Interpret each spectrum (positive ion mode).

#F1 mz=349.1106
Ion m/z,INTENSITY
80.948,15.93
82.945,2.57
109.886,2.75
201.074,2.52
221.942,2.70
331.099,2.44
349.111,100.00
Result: Not annotated. Eluted at 6.0 min.

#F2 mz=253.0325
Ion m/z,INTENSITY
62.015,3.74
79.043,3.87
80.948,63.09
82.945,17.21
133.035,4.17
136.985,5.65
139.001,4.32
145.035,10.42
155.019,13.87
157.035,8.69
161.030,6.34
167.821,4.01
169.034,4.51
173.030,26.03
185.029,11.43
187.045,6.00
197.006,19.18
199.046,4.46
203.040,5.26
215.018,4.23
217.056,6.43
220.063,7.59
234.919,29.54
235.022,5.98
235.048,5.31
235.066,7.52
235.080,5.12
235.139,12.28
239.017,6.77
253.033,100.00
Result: Unknown. Eluted at 6.0 min.

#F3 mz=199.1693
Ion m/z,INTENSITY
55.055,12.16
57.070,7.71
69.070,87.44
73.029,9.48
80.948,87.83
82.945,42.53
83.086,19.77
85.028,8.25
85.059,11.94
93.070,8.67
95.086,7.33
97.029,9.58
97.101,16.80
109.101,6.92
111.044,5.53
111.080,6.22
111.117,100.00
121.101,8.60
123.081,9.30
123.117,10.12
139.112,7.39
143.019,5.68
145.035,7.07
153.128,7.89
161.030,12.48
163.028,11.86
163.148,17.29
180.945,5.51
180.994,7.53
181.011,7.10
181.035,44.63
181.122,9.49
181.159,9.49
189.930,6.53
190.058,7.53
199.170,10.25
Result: Composition C12H23O2+; not identified further. Eluted at 6.0 min.
Annotated peaks: 199.170 = precursor | 181.159 = C12H21O+ loss of H2O | 163.148 = C12H19+ loss of 2 H2O | 153.128 = C10H17O+ loss of C2H6O | 139.112 = C9H15O+ loss of C3H8O | 123.117 = C9H15+ loss of C3H8O2 | 121.101 = C9H13+ loss of C3H10O2 | 111.117 = C8H15+ loss of C4H8O2 | 111.080 = C7H11O+ loss of C5H12O | 109.101 = C8H13+ loss of C4H10O2 | 97.101 = C7H13+ loss of C5H10O2 | 95.086 = C7H11+ loss of C5H12O2 | 93.070 = C7H9+ loss of C5H14O2 | 85.028 = C4H5O2+ loss of C8H18 | 83.086 = C6H11+ loss of C6H12O2 | 73.029 = C3H5O2+ loss of C9H18 | 69.070 = C5H9+ loss of C7H14O2 | 57.070 = C4H9+ loss of C8H14O2 | 55.055 = C4H7+ loss of C8H16O2

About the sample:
Listed for the study as a whole: Synechococcus, environmental samples
Mass spectrometer: Q Exactive HF
Preparation in this study: Extracts analysed by reversed-phase LC-MS/MS on a Q Exactive HF in positive mode; triplicate injections.
Method: positive mode LC-MS/MS, Q Exactive HF
Study: DOM Interlab-LCMS 2021 - Lab24
